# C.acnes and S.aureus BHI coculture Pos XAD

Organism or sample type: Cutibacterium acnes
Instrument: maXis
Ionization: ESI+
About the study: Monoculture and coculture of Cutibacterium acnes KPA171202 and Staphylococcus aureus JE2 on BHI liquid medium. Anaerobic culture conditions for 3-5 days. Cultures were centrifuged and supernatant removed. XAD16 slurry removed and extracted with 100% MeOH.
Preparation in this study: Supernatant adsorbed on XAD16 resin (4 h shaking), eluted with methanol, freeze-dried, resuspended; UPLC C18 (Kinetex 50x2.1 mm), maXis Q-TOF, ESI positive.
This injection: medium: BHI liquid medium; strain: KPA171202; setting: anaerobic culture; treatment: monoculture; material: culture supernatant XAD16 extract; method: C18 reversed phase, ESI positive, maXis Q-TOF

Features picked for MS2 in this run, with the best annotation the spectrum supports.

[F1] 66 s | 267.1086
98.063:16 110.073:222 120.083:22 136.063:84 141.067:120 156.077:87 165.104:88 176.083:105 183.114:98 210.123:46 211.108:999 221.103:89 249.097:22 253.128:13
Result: Likely formula C11H14N4O4 ([M+H]+, ion C11H15N4O4+).
Peak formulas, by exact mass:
- 141.067 C6H9N2O2+ (loss of C5H6N2O2)
- 156.077 C6H10N3O2+ (loss of C5H5NO2)
- 165.104 C9H13N2O+ (loss of C2H2N2O3)
- 176.083 C9H10N3O+ (loss of C2H5NO3)
- 183.114 C9H15N2O2+ (loss of C2N2O2)
- 211.108 C10H15N2O3+ (loss of CN2O)
- 221.103 C10H13N4O2+ (loss of CH2O2)
Ranked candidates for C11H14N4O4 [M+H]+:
- 22% O=C1CCC(C(=O)NC(Cc2cnc[nH]2)C(=O)O)N1
- 78% other

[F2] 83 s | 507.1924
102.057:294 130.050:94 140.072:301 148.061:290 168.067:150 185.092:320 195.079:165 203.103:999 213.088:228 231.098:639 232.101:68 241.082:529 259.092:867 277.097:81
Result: Likely formula C19H30N4O12 ([M+H]+, ion C19H31N4O12+).
Peak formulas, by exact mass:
- 130.050 C5H8NO3+
- 140.072 C7H10NO2+
- 148.061 C5H10NO4+
- 168.067 C8H10NO3+
- 185.092 C8H13N2O3+
- 195.079 C12H9N3+•
- 203.103 C8H15N2O4+
- 213.088 C9H13N2O4+
- 231.098 C9H15N2O5+
- 241.082 C10H13N2O5+
- 259.092 C10H15N2O6+
- 277.097 C17H13N2O2+
Ranked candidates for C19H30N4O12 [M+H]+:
- 11% CC(O)C(N)C(=O)NC(CCC(=O)O)C(=O)NC(CCC(=O)O)C(=O)NC(CCC(=O)O)C(=O)O (in silico)
- 89% other

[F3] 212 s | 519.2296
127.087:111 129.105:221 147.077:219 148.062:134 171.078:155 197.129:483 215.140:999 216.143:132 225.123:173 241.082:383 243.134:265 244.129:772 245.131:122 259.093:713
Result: Likely formula C21H34N4O11 ([M+H]+, ion C21H35N4O11+). Likely class: Polypeptides.
Peak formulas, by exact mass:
- 127.087 C6H11N2O+
- 147.077 C5H11N2O3+
- 171.078 C7H11N2O3+
- 197.129 C10H17N2O2+
- 215.140 C10H19N2O3+
- 241.082 C10H13N2O5+
- 243.134 C11H19N2O4+
- 244.129 C10H18N3O4+
- 259.093 C10H15N2O6+
Ranked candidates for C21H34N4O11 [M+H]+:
- 10% CC(C)CC(NC(=O)C(N)CCC(=O)O)C(=O)NC(CCC(=O)O)C(=O)NC(CCC(=O)O)C(=O)O (in silico)
- 3% CCC(C)C(NC(=O)C(N)CCC(=O)O)C(=O)NC(CCC(=O)O)C(=O)NC(CCC(=O)O)C(=O)O (in silico)
- 87% other

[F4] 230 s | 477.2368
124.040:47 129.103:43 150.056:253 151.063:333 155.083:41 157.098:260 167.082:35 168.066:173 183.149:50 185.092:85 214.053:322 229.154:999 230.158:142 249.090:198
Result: Likely formula C20H36N4O7S ([M+H]+, ion C20H37N4O7S+).
Peak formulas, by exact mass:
- 124.040 C6H6NO2+
- 129.103 C6H13N2O+
- 150.056 C8H8NO2+
- 155.083 C7H11N2O2+
- 157.098 C7H13N2O2+
- 168.066 C8H10NO3+
- 185.092 C8H13N2O3+
- 229.154 C11H21N2O3+
- 249.090 C9H17N2O4S+
Ranked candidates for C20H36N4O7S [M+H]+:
- 8% CCC(C)C(NC(=O)C1CCCN1C(=O)C(CCS(C)=O)NC(=O)C(N)C(C)O)C(=O)O (in silico)
- 3% CC(C)CC(NC(=O)C1CCCN1C(=O)C(CCS(C)=O)NC(=O)C(N)C(C)O)C(=O)O (in silico)
- 89% other

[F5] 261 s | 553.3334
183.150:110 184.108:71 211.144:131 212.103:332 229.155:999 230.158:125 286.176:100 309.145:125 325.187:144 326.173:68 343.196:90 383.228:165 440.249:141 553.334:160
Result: Likely formula C26H44N6O7 ([M+H]+, ion C26H45N6O7+).
Peak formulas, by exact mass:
- 183.150 C10H19N2O+
- 184.108 C8H14N3O2+
- 211.144 C11H19N2O2+
- 212.103 C9H14N3O3+
- 309.145 C15H21N2O5+
- 325.187 C15H25N4O4+
- 326.173 C15H24N3O5+
- 343.196 C10H27N6O7+
- 383.228 C13H31N6O7+ (loss of C13H14)
- 553.334 C26H45N6O7+ (precursor)

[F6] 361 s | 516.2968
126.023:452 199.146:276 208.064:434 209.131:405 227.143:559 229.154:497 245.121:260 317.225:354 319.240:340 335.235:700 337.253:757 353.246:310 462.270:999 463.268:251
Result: Taurocholic acid, CC(CCC(=O)NCCS(=O)(=O)O)C1CCC2C3C(O)CC4CC(O)CCC4(C)C3CC(O)C12C or a close isomer (C26H45NO7S, [M+H]+). Likely class: Steroids and steroid derivatives.
Peak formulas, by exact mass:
- 126.023 C2H8NO3S+
- 208.064 C7H14NO4S+
- 227.143 C16H19O+
- 245.121 C12H21O3S+
- 337.253 C24H33O+ (loss of C2H13NO6S)
- 462.270 C26H40NO4S+ (loss of 3 H2O)
Ranked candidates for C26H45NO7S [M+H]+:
- 46% Taurocholic acid, CC(CCC(=O)NCCS(=O)(=O)O)C1CCC2C3C(O)CC4CC(O)CCC4(C)C3CC(O)C12C
- 12% CC(CCC(=O)NCCS(=O)(=O)O)C1CCC2C3(O)CCC4CC(O)CCC4(C)C3CC(O)C12C
- 42% other

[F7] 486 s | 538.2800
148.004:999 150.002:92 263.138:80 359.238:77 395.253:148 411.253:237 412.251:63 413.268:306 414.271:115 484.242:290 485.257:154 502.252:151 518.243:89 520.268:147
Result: C26H45NO7S, [M+Na]+: Taurocholic acid or an isomer (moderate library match). CC(CCC(=O)NCCS(=O)(=O)O)C1CCC2C3C(O)CC4CC(O)CCC4(C)C3CC(O)C12C. (Lipids and lipid-like molecules > Steroids and steroid derivatives).
Peak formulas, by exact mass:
- 395.253 C22H37NO3S+•
- 413.268 C24H38NaO4+ (loss of C2H7NO3S)

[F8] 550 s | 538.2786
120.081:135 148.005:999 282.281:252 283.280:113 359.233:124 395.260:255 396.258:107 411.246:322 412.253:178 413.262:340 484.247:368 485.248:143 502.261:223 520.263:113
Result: Taurocholic acid, CC(CCC(=O)NCCS(=O)(=O)O)C1CCC2C3C(O)CC4CC(O)CCC4(C)C3CC(O)C12C or a close isomer (C26H45NO7S, [M+Na]+). Likely class: Steroids and steroid derivatives.
Peak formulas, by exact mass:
- 120.081 C8H10N+
- 148.005 C2H7NNaO3S+
- 282.281 C18H36NO+
- 411.246 C22H37NO4S+•
- 413.262 C22H39NO4S+•
Ranked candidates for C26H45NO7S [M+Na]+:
- 46% Taurocholic acid, CC(CCC(=O)NCCS(=O)(=O)O)C1CCC2C3C(O)CC4CC(O)CCC4(C)C3CC(O)C12C
- 6% CC(CCC(=O)NCCS(=O)(=O)O)C1CCC2C3C(O)CC4CC(O)CCC4(C)C3(O)CCC12C
- 6% CC(CCC(=O)NCCS(=O)(=O)O)C1CCC2C3CC(O)C4CC(O)CCC4(C)C3CC(O)C12C
- 5% CC(CCC(=O)NCCS(=O)(=O)O)C1CCC2C3C(O)CC4CC(O)CCC4(C)C3C(O)CC12C
- 4% CC(CCC(=O)NCCS(=O)(=O)O)C1CCC2C3(O)CCC4CC(O)CCC4(C)C3CC(O)C12C
- 33% other

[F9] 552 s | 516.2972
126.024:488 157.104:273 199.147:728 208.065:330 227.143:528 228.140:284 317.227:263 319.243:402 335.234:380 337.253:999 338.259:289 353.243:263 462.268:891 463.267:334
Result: Taurocholic acid, CC(CCC(=O)NCCS(=O)(=O)O)C1CCC2C3C(O)CC4CC(O)CCC4(C)C3CC(O)C12C or a close isomer (C26H45NO7S, [M+H]+). Likely class: Steroids and steroid derivatives.
Peak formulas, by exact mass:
- 208.065 C7H14NO4S+
- 227.143 C16H19O+
- 228.140 C15H18NO+
- 317.227 C24H29+ (loss of C2H17NO7S)
- 319.243 C24H31+ (loss of C2H15NO7S)
- 337.253 C24H33O+ (loss of C2H13NO6S)
- 462.268 C26H40NO4S+ (loss of 3 H2O)
Ranked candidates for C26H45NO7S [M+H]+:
- 17% Taurocholic acid, CC(CCC(=O)NCCS(=O)(=O)O)C1CCC2C3C(O)CC4CC(O)CCC4(C)C3CC(O)C12C
- 9% CC(CCC(=O)NCCS(=O)(=O)O)C1CCC2C3(O)CCC4CC(O)CCC4(C)C3CC(O)C12C
- 5% CC(CCC(=O)NCCS(=O)(=O)O)C1CCC2(O)C3C(O)CC4CC(O)CCC4(C)C3CCC12C
- 4% CC1CC(O)CC2CC(O)C3C(CC(O)C4(C)C(C(C)CCC(=O)NCCS(=O)(=O)O)CCC34)C12
- 65% other
